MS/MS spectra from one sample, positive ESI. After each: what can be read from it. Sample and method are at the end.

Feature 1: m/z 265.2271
163.1116 : 100 = C11H15O+ loss of C5H14N2, 103.1229 : 66 = C5H15N2+ loss of C11H14O, 86.0964 : 51 = C5H12N+ loss of C11H17NO, 265.2268 : 16 = C16H29N2O+ (precursor), 102.0912 : 2
Result: Composition C16H29N2O+; not identified further. RT = 121 s

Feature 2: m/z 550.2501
136.0756 : 100 = C8H10NO+, 223.1076 : 26 = C11H15N2O3+, 239.1024 : 14 = C11H15N2O4+, 197.1282 : 7 = C10H17N2O2+, 205.0970 : 6 = C11H13N2O2+, 251.1022 : 6 = C12H15N2O4+, 225.1232 : 6 = C11H17N2O3+, 429.2126 : 6, 86.0964 : 5 = C5H12N+, 312.1545 : 4 = C14H22N3O5+, 177.1020 : 4, 188.0704 : 3, 222.0758 : 3, 119.0490 : 3, 326.1337 : 3, 91.0542 : 2, 447.2226 : 2, 457.2076 : 2, 178.0861 : 2
Result: C25H36N5O9+; most likely C25H35N5O9 as [M+H]+. No structure assigned. Likely class: Polypeptides. RT = 125 s.
Structure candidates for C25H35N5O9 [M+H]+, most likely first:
  CC(C)CC(NC(=O)C1CCC(=O)N1)C(=O)NC(CO)C(=O)NC(Cc1ccc(O)cc1)C(=O)NCC(=O)O (in silico) 12%
  CCC(C)C(NC(=O)C1CCC(=O)N1)C(=O)NC(CO)C(=O)NC(Cc1ccc(O)cc1)C(=O)NCC(=O)O (in silico) 4%
  other 84%

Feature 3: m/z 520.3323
89.0597 : 100 = C4H9O2+, 133.0858 : 72 = C6H13O3+, 177.1122 : 17 = C8H17O4+, 503.3053 : 14 = C22H47O12+ loss of NH3, 87.0441 : 9 = C4H7O2+, 120.0808 : 6, 136.0758 : 5, 107.0701 : 4, 131.0702 : 4 = C6H11O3+, 86.0964 : 4, 423.2576 : 3
Result: Level 2: undecaethylene glycol | C22H46O12 | [M+NH4]+ | OCCOCCOCCOCCOCCOCCOCCOCCOCCOCCOCCO. RT = 133 s

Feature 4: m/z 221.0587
221.0586 : 100 = C10H10ClN4+ (precursor), 186.0898 : 38 = C10H10N4+•, 185.0819 : 13 = C10H9N4+ loss of HCl, 108.0680 : 3, 107.0601 : 1, 169.0631 : 1
Result: C10H10ClN4+; most likely C10H9ClN4 as [M+H]+. No structure assigned. RT = 135 s.
Structure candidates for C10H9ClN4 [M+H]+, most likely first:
  4-N-(6-chloropyridazin-3-yl)benzene-1,4-diamine, Nc1ccc(Nc2ccc(Cl)nn2)cc1 23%
  4-N-(5-chloropyrimidin-2-yl)benzene-1,4-diamine, Nc1ccc(Nc2ncc(Cl)cn2)cc1 4%
  Nc1ccc(Nc2nccc(Cl)n2)cc1 (in silico) 3%
  other 70%

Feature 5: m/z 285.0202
156.0112 : 100 = C6H6NO2S+ loss of C4H4ClN3, 108.0443 : 32 = C6H6NO+ loss of C4H4ClN3OS, 285.0202 : 20 = C10H10ClN4O2S+ (precursor), 92.0493 : 4 = C6H6N+ loss of C4H4ClN3O2S, 130.0165 : 3 = C4H5ClN3+ loss of C6H5NO2S, 110.0599 : 2 = C6H8NO+ loss of C4H2ClN3OS
Result: [M+H]+ of Sulfachloropyridazine (C10H9ClN4O2S); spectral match. Nc1ccc(S(=O)(=O)Nc2ccc(Cl)nn2)cc1. RT = 142 s

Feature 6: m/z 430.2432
216.1229 : 100 = C10H18NO4+, 430.2430 : 38 = C21H36NO8+ (precursor), 159.0650 : 23 = C7H11O4+, 123.1166 : 22 = C9H15+, 115.0388 : 10 = C5H7O3+, 102.0912 : 7 = C5H12NO+, 81.0699 : 6 = C6H9+, 84.0808 : 5 = C5H10N+, 99.0439 : 5 = C5H7O2+, 242.1385 : 4 = C12H20NO4+ loss of C9H16O4, 176.0914 : 4 = C7H14NO4+
Result: Composition C21H36NO8+; not identified further. Likely class: Carboxylic acids and derivatives. RT = 145 s

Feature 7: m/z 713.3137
136.0756 : 100 = C8H10NO+, 216.1230 : 56 = C10H18NO4+, 223.1076 : 17 = C11H15N2O3+, 159.0650 : 14 = C7H11O4+, 84.0808 : 13 = C5H10N+, 123.1167 : 12 = C9H15+, 298.2005 : 12 = C16H28NO4+, 429.2127 : 8, 182.0810 : 7 = C9H12NO3+, 239.1025 : 6 = C11H15N2O4+, 205.0970 : 6 = C11H13N2O2+, 457.2079 : 6, 447.2240 : 6, 532.2390 : 6 = C25H34N5O8+ loss of C9H11NO3, 312.1545 : 5 = C14H22N3O5+, 193.0971 : 5 = C10H13N2O2+, 402.1647 : 5 = C20H24N3O6+, 499.3007 : 4, 81.0699 : 4 = C6H9+, 102.0911 : 4 = C5H12NO+, 197.1281 : 4 = C10H17N2O2+, 115.0388 : 4 = C5H7O3+
Result: C34H45N6O11+; most likely C34H44N6O11 as [M+H]+. No structure assigned. RT = 146 s.
Structure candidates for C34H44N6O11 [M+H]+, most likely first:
  CC(C)CC(NC(=O)C1CCC(=O)N1)C(=O)NC(CO)C(=O)NC(Cc1ccc(O)cc1)C(=O)NCC(=O)NC(Cc1ccc(O)cc1)C(=O)O (in silico) 14%
  CCC(C)C(NC(=O)C1CCC(=O)N1)C(=O)NC(CO)C(=O)NC(Cc1ccc(O)cc1)C(=O)NCC(=O)NC(Cc1ccc(O)cc1)C(=O)O (in silico) 4%
  other 82%

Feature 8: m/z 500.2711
117.0657 : 100 = C4H9N2O2+, 86.0964 : 74 = C5H12N+, 197.1283 : 59 = C10H17N2O2+, 369.1763 : 53 = C16H25N4O6+ loss of C6H13NO2, 145.0606 : 49 = C5H9N2O3+, 225.1232 : 48 = C11H17N2O3+, 351.1663 : 43 = C16H23N4O5+ loss of C6H15NO3, 132.1018 : 42 = C6H14NO2+, 219.1339 : 32 = C9H19N2O4+, 341.1820 : 28 = C15H25N4O5+ loss of C7H13NO3, 258.1445 : 27 = C11H20N3O4+, 436.2555 : 20 = C21H34N5O5+ loss of CH2O2 + H2O, 276.1546 : 17 = C11H22N3O5+, 482.2600 : 14 = C22H36N5O7+ loss of H2O, 99.0554 : 12 = C4H7N2O+, 173.1284 : 12 = C8H17N2O2+, 201.1234 : 11 = C9H17N2O3+, 155.1177 : 10 = C8H15N2O+, 212.1400 : 10 = C10H18N3O2+, 127.0501 : 10 = C5H7N2O2+, 84.0445 : 8 = C4H6NO+, 240.1346 : 8 = C11H18N3O3+
Result: C22H38N5O8+; most likely C22H37N5O8 as [M+H]+. No structure assigned. RT = 153 s

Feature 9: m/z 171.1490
171.1491 : 100 = C9H19N2O+ (precursor), 89.0709 : 56 = C3H9N2O+ loss of C6H10, 88.9526 : 38, 106.9632 : 12, 124.9738 : 11, 83.0858 : 9 = C6H11+ loss of C3H8N2O, 100.1120 : 9 = C6H14N+ loss of C3H5NO, 126.0547 : 5, 147.9895 : 4, 86.0600 : 2 = C4H8NO+ loss of C5H11N, 153.0908 : 2, 147.9688 : 2, 129.0650 : 2, 93.0697 : 2, 125.0957 : 2, 98.0598 : 1, 84.0809 : 1, 84.0442 : 1, 125.0708 : 1, 107.0851 : 1, 142.9847 : 1
Result: C9H19N2O+; most likely C9H18N2O as [M+H]+. No structure assigned. RT = 159 s.
Structure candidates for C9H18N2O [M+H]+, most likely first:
  2-amino-N-cyclohexylpropanamide, CC(N)C(=O)NC1CCCCC1 14%
  1-Cyclohexyl-3-ethylurea, CCNC(=O)NC1CCCCC1 6%
  other 80%

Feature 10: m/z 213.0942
213.0942 : 100 = C11H17O2S+ (precursor), 196.0917 : 21 = C11H16OS+•, 135.0803 : 16 = C9H11O+ loss of C2H6OS, 88.0756 : 13, 171.0473 : 12 = C8H11O2S+ loss of C3H6, 198.0710 : 9 = C10H14O2S+•, 82.9450 : 9, 150.1040 : 7 = C10H14O+•, 83.0216 : 5, 97.0646 : 5 = C6H9O+ loss of C5H8OS, 181.0682 : 3 = C10H13OS+ loss of CH4O, 86.0600 : 2, 129.0654 : 2, 145.0428 : 2, 125.0960 : 1 = C8H13O+ loss of C3H4OS, 129.0476 : 1, 156.0238 : 1, 151.0654 : 1, 195.1371 : 1, 135.1169 : 1 = C10H15+ loss of CH2O2S, 95.0851 : 1 = C7H11+ loss of C4H6O2S, 195.1000 : 1
Result: C11H17O2S+; most likely C11H16O2S as [M+H]+. No structure assigned. RT = 161 s

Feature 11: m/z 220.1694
220.1694 : 100 = C14H22NO+ (precursor), 161.0960 : 97 = C11H13O+ loss of C3H9N, 203.1431 : 15 = C14H19O+ loss of NH3, 159.0803 : 6, 118.0682 : 6, 177.1276 : 2, 105.0368 : 2, 147.0802 : 2
Result: Composition C14H22NO+; not identified further. RT = 167 s

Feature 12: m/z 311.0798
311.0799 : 100 = C12H15N4O4S+ (precursor), 156.0765 : 55 = C6H10N3O2+ loss of C6H5NO2S, 156.0111 : 49 = C6H6NO2S+ loss of C6H9N3O2, 108.0442 : 25 = C6H6NO+, 245.1028 : 17 = C12H13N4O2+ loss of H2O2S, 218.0228 : 10 = C6H8N3O4S+ loss of C6H7N, 92.0493 : 4 = C6H6N+, 155.0686 : 4, 230.0792 : 3, 173.0580 : 2, 154.0609 : 2 = C6H8N3O2+ loss of C6H7NO2S, 127.0500 : 2 = C5H7N2O2+ loss of C7H8N2O2S, 110.0598 : 1 = C6H8NO+
Result: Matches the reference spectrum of Sulfadimethoxine. Formula C12H14N4O4S, ion [M+H]+, structure COc1cc(NS(=O)(=O)c2ccc(N)cc2)nc(OC)n1. RT = 172 s

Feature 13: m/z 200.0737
155.0161 : 100 = C7H7O2S+ loss of C2H7N, 109.0648 : 51 = C7H9O+ loss of C2H5NOS, 91.0542 : 29 = C7H7+ loss of C2H7NO2S, 119.0604 : 20, 200.0726 : 7 = C9H14NO2S+ (precursor), 144.1018 : 4, 128.9507 : 4, 95.0490 : 3, 85.0650 : 3, 124.0517 : 3, 146.9614 : 2
Result: Composition C9H14NO2S+; not identified further. RT = 195 s

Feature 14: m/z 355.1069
305.0697 : 100 = C13H13N4O3S+ loss of CH6O2, 259.1187 : 89 = C13H15N4O2+ loss of CH4O3S, 257.1027 : 16 = C13H13N4O2+ loss of CH6O3S, 243.0875 : 14 = C12H11N4O2+ loss of C2H8O3S, 244.0952 : 13 = C12H12N4O2+•, 323.0815 : 10 = C13H15N4O4S+ loss of CH4O, 200.0816 : 6 = C11H10N3O+ loss of C3H9NO4S, 90.9765 : 5, 242.0925 : 5 = C13H12N3O2+ loss of CH7NO3S, 82.9450 : 5, 235.0391 : 4 = C7H11N2O5S+ loss of C7H8N2, 186.0663 : 3, 158.9646 : 2
Result: C14H19N4O5S+; most likely C14H18N4O5S as [M+H]+. No structure assigned. RT = 196 s

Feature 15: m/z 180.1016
180.1018 : 100 = C10H14NO2+ (precursor), 152.0706 : 76 = C8H10NO2+ loss of C2H4, 165.0784 : 21 = C9H11NO2+•, 137.0470 : 21 = C7H7NO2+•, 120.0443 : 5 = C7H6NO+ loss of C3H8O, 108.0808 : 2
Result: Composition C10H14NO2+; not identified further. RT = 218 s

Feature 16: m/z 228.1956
95.0855 : 100 = C7H11+ loss of C6H15NO2, 175.1482 : 78 = C13H19+ loss of 2 H2O + NH3, 109.1012 : 60 = C8H13+ loss of C5H13NO2, 83.0856 : 44 = C6H11+ loss of C7H15NO2, 81.0700 : 43 = C6H9+ loss of C7H17NO2, 193.1586 : 33 = C13H21O+ loss of H2O + NH3, 97.1012 : 30 = C7H13+ loss of C6H13NO2, 133.1011 : 24 = C10H13+ loss of C3H13NO2, 119.0855 : 18 = C9H11+ loss of C4H15NO2, 151.1482 : 17 = C11H19+ loss of C2H7NO2, 228.1968 : 15 = C13H26NO2+ (precursor), 93.0700 : 12 = C7H9+ loss of C6H17NO2, 147.1171 : 11 = C11H15+ loss of C2H11NO2, 111.0804 : 11 = C7H11O+ loss of C6H15NO, 137.0963 : 10, 211.1692 : 10 = C13H23O2+ loss of NH3, 149.1326 : 10 = C11H17+ loss of C2H9NO2, 105.0698 : 9 = C8H9+ loss of C5H17NO2, 123.1168 : 8 = C9H15+ loss of C4H11NO2, 97.0647 : 7 = C6H9O+ loss of C7H17NO, 107.0856 : 7 = C8H11+ loss of C5H15NO2, 90.9766 : 7
Result: Composition C13H26NO2+; not identified further. RT = 225 s

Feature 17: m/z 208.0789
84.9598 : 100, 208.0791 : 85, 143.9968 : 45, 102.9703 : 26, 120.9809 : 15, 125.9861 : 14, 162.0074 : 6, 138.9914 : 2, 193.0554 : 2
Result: No annotation. RT = 229 s

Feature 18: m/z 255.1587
195.1379 : 100 = C12H19O2+ loss of C2H4O2, 255.1586 : 17 = C14H23O4+ (precursor), 109.1011 : 13 = C8H13+ loss of C6H10O4, 139.0754 : 11 = C8H11O2+ loss of C6H12O2, 151.1481 : 11 = C11H19+ loss of C3H4O4, 149.1324 : 10 = C11H17+ loss of C3H6O4, 167.1429 : 8 = C11H19O+ loss of C3H4O3, 137.0958 : 6 = C9H13O+ loss of C5H10O3, 191.1427 : 5 = C13H19O+ loss of CH2O2 + H2O, 95.0854 : 5 = C7H11+ loss of C7H12O4, 125.0960 : 4 = C8H13O+ loss of C6H10O3, 107.0854 : 4 = C8H11+ loss of C6H12O4, 111.0804 : 4, 193.1582 : 2
Result: Composition C14H23O4+; not identified further. RT = 231 s

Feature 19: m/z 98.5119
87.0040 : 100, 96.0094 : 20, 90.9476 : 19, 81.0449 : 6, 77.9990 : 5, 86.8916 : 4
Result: No confident match or formula. RT = 245 s

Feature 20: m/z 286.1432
201.0545 : 100 = C12H9O3+ loss of C5H11N, 286.1434 : 85 = C17H20NO3+ (precursor), 135.0440 : 16 = C8H7O2+ loss of C9H13NO, 112.0757 : 5 = C6H10NO+ loss of C11H10O2, 171.0440 : 4 = C11H7O2+ loss of C6H13NO, 143.0493 : 4 = C10H7O+ loss of C7H13NO2, 173.0599 : 3 = C11H9O2+ loss of C6H11NO, 115.0541 : 2 = C9H7+ loss of C8H13NO3, 86.0963 : 2 = C5H12N+
Result: Level 2: Piperine | C17H19NO3 | [M+H]+ | O=C(C=CC=Cc1ccc2c(c1)OCO2)N1CCCCC1. RT = 257 s

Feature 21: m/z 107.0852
107.0854 : 100 = C8H11+ (precursor), 91.0541 : 75 = C7H7+ loss of CH4, 105.0698 : 37, 79.0544 : 13 = C6H7+ loss of C2H4
Result: Composition C8H11+; not identified further. RT = 269 s.
Structure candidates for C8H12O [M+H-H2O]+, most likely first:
  2,5-dimethylcyclohexa-2,4-dien-1-ol, CC1=CC=C(C)C(O)C1 7%
  1,5-dimethylcyclohexa-2,4-dien-1-ol, CC1=CC=CC(C)(O)C1 6%
  1,4-dimethylcyclohexa-2,4-dien-1-ol, CC1=CCC(C)(O)C=C1 5%
  other 82%

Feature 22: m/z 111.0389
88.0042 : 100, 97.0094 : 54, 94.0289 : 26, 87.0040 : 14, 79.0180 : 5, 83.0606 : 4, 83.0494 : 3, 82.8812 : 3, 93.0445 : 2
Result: No confident match or formula. RT = 275 s

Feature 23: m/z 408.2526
408.2531 : 100 = C26H34NO3+ (precursor), 146.0600 : 14 = C9H8NO+, 366.2058 : 14 = C23H28NO3+ loss of C3H6, 230.1533 : 7 = C15H20NO+ loss of C11H14O2, 258.1482 : 7 = C16H20NO2+ loss of C10H14O, 220.9343 : 1, 132.0443 : 1 = C8H6NO+, 90.9764 : 1, 134.0598 : 1 = C8H8NO+, 202.1595 : 1 = C14H20N+, 97.1013 : 1 = C7H13+, 384.4361 : 1, 323.1505 : 1, 302.2287 : 1, 109.8418 : 1, 108.1003 : 1, 116.0357 : 1
Result: C26H34NO3+; most likely C26H33NO3 as [M+H]+. No structure assigned. RT = 291 s

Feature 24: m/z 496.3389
184.0731 : 100 = C5H15NO4P+, 104.1068 : 83 = C5H14NO+, 496.3379 : 25 = C24H51NO7P+ (precursor), 86.0964 : 18 = C5H12N+, 478.3300 : 11 = C24H49NO6P+ loss of H2O, 124.9997 : 5 = C2H6O4P+
Result: [M+H]+ of LPC 16:0, C24H50NO7P (rule-based lipid annotation). RT = 302 s

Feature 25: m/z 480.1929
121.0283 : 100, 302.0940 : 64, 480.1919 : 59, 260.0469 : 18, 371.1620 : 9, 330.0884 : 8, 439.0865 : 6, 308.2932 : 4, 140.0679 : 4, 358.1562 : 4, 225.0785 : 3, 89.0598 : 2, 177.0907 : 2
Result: No annotation. RT = 303 s

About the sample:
Source: Homo sapiens
Acquired on: Q Exactive
Material: tooth powder
Method: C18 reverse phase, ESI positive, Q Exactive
Clinical group: no disease reported
Extract: methanol-water (1:1)
Study: phase2 1000 teeth
